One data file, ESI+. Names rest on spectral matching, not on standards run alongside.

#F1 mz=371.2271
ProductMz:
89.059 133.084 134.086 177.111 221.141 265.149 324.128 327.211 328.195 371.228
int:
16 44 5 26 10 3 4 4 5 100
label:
[C4H9O2+] [C6H13O3+] - [C8H17O4+] [C10H21O5+] - - - - [C16H35O9+ (precursor)]
-> The ion is C16H35O9+. Observed at 147 s.

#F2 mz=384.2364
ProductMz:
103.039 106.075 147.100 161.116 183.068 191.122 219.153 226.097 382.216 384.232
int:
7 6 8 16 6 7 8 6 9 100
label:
[C4H7O3+] - [C7H15O3+] [C8H17O3+] - - - - - [C18H35NNaO6+ (precursor)]
-> C18H35NNaO6+; most likely C18H35NO6 as [M+Na]+. No structure assigned. Another ion of the same compound would help confirm this. Observed at 197 s.

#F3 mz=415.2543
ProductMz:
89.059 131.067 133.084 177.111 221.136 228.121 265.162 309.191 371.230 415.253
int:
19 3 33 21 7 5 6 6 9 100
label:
[C4H9O2+] - [C6H13O3+] [C8H17O4+] [C10H21O5+] - [C12H25O6+] [C14H29O7+] [C16H35O9+] [C18H39O10+ (precursor)]
-> Level 3: C18H38O10 | [M+H]+ | Nonaethylene glycol or isomer | OCCOCCOCCOCCOCCOCCOCCOCCOCCO. Observed at 154 s.

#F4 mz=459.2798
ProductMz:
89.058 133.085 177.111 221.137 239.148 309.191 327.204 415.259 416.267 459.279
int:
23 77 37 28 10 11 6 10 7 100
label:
[C4H9O2+] [C6H13O3+] [C8H17O4+] [C10H21O5+] [C10H23O6+] [C14H29O7+] [C14H31O8+] - - [C20H43O11+ (precursor)]
-> The ion is C20H43O11+. Class: Organooxygen compounds. Observed at 160 s.

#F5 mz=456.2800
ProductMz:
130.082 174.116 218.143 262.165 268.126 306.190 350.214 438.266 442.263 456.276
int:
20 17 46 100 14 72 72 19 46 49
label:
- - - [C12H24NO5+] - [C14H28NO6+] [C16H32NO7+] [C20H40NO9+] [C19H40NO10+] [C20H42NO10+ (precursor)]
-> The ion is C20H42NO10+. Another ion of the same compound would help confirm this. Observed at 155 s.

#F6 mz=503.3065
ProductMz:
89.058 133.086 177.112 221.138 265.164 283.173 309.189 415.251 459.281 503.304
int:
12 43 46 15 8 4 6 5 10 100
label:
[C4H9O2+] [C6H13O3+] [C8H17O4+] [C10H21O5+] [C12H25O6+] [C12H27O7+] [C14H29O7+] [C18H39O10+] [C20H43O11+] [C22H47O12+ (precursor)]
-> The ion is C22H47O12+. Class: Organooxygen compounds. Observed at 167 s.

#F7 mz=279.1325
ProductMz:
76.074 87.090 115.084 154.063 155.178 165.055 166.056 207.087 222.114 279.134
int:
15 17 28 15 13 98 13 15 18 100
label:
[C3H10NO+] [C4H11N2+] - - - [C9H9O3+] - - [C12H16NO3+] [C14H19N2O4+ (precursor)]
-> The ion is C14H19N2O4+. Another ion of the same compound would help confirm this. Observed at 170 s.

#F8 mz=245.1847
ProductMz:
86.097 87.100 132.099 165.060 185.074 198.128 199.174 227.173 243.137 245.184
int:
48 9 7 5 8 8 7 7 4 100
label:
[C5H12N+] - - - - - - [C12H23N2O2+] - [C12H25N2O3+ (precursor)]
-> C12H25N2O3+; most likely C12H24N2O3 as [M+H]+. No structure assigned. Class: Carboxylic acids and derivatives. Observed at 144 s.
Candidates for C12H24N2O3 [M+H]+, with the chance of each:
H-Leu-Ile-OH, CCC(C)C(NC(=O)C(N)CC(C)C)C(=O)O (11%)
H-Ile-Leu-OH, CCC(C)C(N)C(=O)NC(CC(C)C)C(=O)O (4%)
not listed (85%)

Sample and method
Source: Homo sapiens
Mass spectrometer: maXis
Preparation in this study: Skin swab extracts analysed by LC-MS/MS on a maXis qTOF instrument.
Material: skin swab extract
Project: skin swabs
